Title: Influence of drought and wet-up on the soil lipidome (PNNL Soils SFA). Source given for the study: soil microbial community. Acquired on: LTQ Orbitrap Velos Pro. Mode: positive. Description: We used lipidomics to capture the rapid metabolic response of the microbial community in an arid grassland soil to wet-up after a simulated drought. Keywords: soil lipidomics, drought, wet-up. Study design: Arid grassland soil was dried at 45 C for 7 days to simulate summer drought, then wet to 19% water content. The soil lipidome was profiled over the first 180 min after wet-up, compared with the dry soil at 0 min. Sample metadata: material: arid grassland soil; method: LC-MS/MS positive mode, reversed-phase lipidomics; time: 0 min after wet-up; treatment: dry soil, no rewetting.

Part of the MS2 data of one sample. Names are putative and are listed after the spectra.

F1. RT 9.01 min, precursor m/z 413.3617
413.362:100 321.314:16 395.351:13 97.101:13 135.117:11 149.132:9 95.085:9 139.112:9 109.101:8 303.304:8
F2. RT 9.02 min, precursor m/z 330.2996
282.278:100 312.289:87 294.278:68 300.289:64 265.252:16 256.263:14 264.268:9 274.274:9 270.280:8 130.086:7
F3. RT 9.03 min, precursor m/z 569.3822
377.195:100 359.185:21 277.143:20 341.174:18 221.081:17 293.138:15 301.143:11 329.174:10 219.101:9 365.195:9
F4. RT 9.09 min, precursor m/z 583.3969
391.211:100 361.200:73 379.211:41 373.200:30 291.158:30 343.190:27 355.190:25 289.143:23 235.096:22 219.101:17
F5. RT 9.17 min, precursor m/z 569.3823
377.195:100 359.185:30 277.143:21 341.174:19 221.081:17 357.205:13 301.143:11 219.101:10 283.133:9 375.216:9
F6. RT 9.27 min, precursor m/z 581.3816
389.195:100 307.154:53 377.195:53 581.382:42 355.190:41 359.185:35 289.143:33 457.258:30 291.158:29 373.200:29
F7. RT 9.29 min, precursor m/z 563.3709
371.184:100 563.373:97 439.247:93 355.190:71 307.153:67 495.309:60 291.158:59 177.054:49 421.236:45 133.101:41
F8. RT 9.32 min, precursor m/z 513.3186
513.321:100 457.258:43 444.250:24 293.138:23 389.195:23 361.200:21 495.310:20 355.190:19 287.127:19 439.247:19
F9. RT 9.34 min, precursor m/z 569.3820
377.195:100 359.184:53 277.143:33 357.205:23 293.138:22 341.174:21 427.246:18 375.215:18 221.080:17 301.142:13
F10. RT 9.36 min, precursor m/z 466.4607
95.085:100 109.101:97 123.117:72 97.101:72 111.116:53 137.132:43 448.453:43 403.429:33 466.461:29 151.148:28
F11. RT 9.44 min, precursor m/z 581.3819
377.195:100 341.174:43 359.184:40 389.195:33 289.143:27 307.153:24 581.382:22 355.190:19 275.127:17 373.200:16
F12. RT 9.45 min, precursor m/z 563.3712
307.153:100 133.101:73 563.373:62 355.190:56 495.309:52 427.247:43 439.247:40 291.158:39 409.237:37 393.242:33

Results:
F1 (413.3617): Lipid MG 22:1 (C25H48O4, [M+H]+); chains and positions are not fixed.
Peaks: m/z 95.085 C7H11+; m/z 97.101 C7H13+; m/z 109.101 C8H13+; m/z 135.117 C10H15+; m/z 139.112 C9H15O+; m/z 149.132 C11H17+; m/z 303.304 C22H39+ (loss of C3H10O4); m/z 321.314 C22H41O+ (loss of C3H8O3); m/z 395.351 C25H47O3+ (loss of H2O); m/z 413.362 C25H49O4+ (precursor)
F2 (330.2996): Ion C19H40NO3+, likely [M+H]+ of C19H39NO3; structure open.
Peaks: m/z 130.086 C6H12NO2+; m/z 256.263 C16H34NO+ (loss of C3H6O2); m/z 264.268 C18H34N+ (loss of CH6O3); m/z 265.252 C18H33O+ (loss of CH7NO2); m/z 274.274 C16H36NO2+ (loss of C3H4O); m/z 282.278 C18H36NO+ (loss of CH4O2); m/z 294.278 C19H36NO+ (loss of 2 H2O); m/z 300.289 C18H38NO2+ (loss of CH2O); m/z 312.289 C19H38NO2+ (loss of H2O)
F3 (569.3822): Ion C35H53O6+, likely [M+H]+ of C35H52O6; structure open.
Peaks: m/z 219.101 C13H15O3+; m/z 221.081 C12H13O4+; m/z 277.143 C16H21O4+; m/z 293.138 C16H21O5+; m/z 301.143 C18H21O4+; m/z 329.174 C20H25O4+; m/z 341.174 C21H25O4+; m/z 359.185 C21H27O5+; m/z 365.195 C20H29O6+; m/z 377.195 C21H29O6+ (loss of C14H24)
F4 (583.3969): Ion C36H55O6+, likely [M+H]+ of C36H54O6; structure open.
Peaks: m/z 219.101 C13H15O3+; m/z 235.096 C13H15O4+; m/z 289.143 C17H21O4+; m/z 291.158 C17H23O4+; m/z 343.190 C21H27O4+; m/z 355.190 C22H27O4+; m/z 361.200 C21H29O5+; m/z 373.200 C22H29O5+; m/z 379.211 C21H31O6+; m/z 391.211 C22H31O6+ (loss of C14H24)
F5 (569.3823): Ion C35H53O6+, likely [M+H]+ of C35H52O6; structure open.
Peaks: m/z 219.101 C13H15O3+; m/z 221.081 C12H13O4+; m/z 277.143 C16H21O4+; m/z 283.133 C18H19O3+; m/z 301.143 C18H21O4+; m/z 341.174 C21H25O4+; m/z 357.205 C22H29O4+; m/z 359.185 C21H27O5+; m/z 375.216 C22H31O5+ (loss of C13H22O); m/z 377.195 C21H29O6+ (loss of C14H24)
F6 (581.3816): Ion formula probably C36H53O6+.
Peaks: m/z 289.143 C17H21O4+; m/z 291.158 C17H23O4+; m/z 307.154 C17H23O5+; m/z 355.190 C22H27O4+; m/z 359.185 C21H27O5+; m/z 373.200 C22H29O5+; m/z 377.195 C21H29O6+; m/z 389.195 C22H29O6+ (loss of C14H24); m/z 457.258 C27H37O6+ (loss of C9H16); m/z 581.382 C36H53O6+ (precursor)
F7 (563.3709): Ion formula probably C36H51O5+.
Peaks: m/z 133.101 C10H13+; m/z 177.054 C10H9O3+; m/z 291.158 C17H23O4+; m/z 307.153 C17H23O5+; m/z 355.190 C22H27O4+; m/z 371.184 C22H27O5+ (loss of C14H24); m/z 421.236 C27H33O4+ (loss of C9H18O); m/z 439.247 C27H35O5+ (loss of C9H16); m/z 495.309 C31H43O5+ (loss of C5H8); m/z 563.373 C36H51O5+ (precursor)
F8 (513.3186): The ion is C31H45O6+.
Peaks: m/z 287.127 C17H19O4+; m/z 293.138 C16H21O5+; m/z 355.190 C22H27O4+ (loss of C9H18O2); m/z 361.200 C21H29O5+ (loss of C10H16O); m/z 389.195 C22H29O6+ (loss of C9H16); m/z 439.247 C27H35O5+ (loss of C4H10O); m/z 444.250 C26H36O6+•; m/z 457.258 C27H37O6+ (loss of C4H8); m/z 495.310 C31H43O5+ (loss of H2O); m/z 513.321 C31H45O6+ (precursor)
F9 (569.3820): Ion C35H53O6+, likely [M+H]+ of C35H52O6; structure open.
Peaks: m/z 221.080 C12H13O4+; m/z 277.143 C16H21O4+; m/z 293.138 C16H21O5+; m/z 301.142 C18H21O4+; m/z 341.174 C21H25O4+; m/z 357.205 C22H29O4+; m/z 359.184 C21H27O5+; m/z 375.215 C22H31O5+ (loss of C13H22O); m/z 377.195 C21H29O6+ (loss of C14H24); m/z 427.246 C26H35O5+ (loss of C9H18O)
F10 (466.4607): Ion formula probably C30H60NO2+.
Peaks: m/z 95.085 C7H11+; m/z 97.101 C7H13+; m/z 109.101 C8H13+; m/z 111.116 C8H15+; m/z 123.117 C9H15+; m/z 137.132 C10H17+; m/z 151.148 C11H19+; m/z 403.429 C29H55+ (loss of CH5NO2); m/z 466.461 C30H60NO2+ (precursor)
F11 (581.3819): Ion formula probably C36H53O6+.
Peaks: m/z 275.127 C16H19O4+; m/z 289.143 C17H21O4+; m/z 307.153 C17H23O5+; m/z 341.174 C21H25O4+; m/z 355.190 C22H27O4+; m/z 359.184 C21H27O5+; m/z 373.200 C22H29O5+; m/z 377.195 C21H29O6+; m/z 389.195 C22H29O6+ (loss of C14H24); m/z 581.382 C36H53O6+ (precursor)
F12 (563.3712): Ion formula probably C36H51O5+.
Peaks: m/z 133.101 C10H13+; m/z 291.158 C17H23O4+; m/z 307.153 C17H23O5+; m/z 355.190 C22H27O4+; m/z 393.242 C26H33O3+ (loss of C10H18O2); m/z 409.237 C26H33O4+ (loss of C10H18O); m/z 427.247 C26H35O5+ (loss of C10H16); m/z 439.247 C27H35O5+ (loss of C9H16); m/z 495.309 C31H43O5+ (loss of C5H8); m/z 563.373 C36H51O5+ (precursor)
